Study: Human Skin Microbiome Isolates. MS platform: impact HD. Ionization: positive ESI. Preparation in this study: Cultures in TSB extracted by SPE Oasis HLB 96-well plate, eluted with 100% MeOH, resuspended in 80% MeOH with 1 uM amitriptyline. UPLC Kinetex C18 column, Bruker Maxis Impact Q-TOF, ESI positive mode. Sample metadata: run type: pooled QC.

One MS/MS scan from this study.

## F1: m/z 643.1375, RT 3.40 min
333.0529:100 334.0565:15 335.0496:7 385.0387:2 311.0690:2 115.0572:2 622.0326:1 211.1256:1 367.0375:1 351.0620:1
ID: Level 4: C32H22F3N6O4S+.
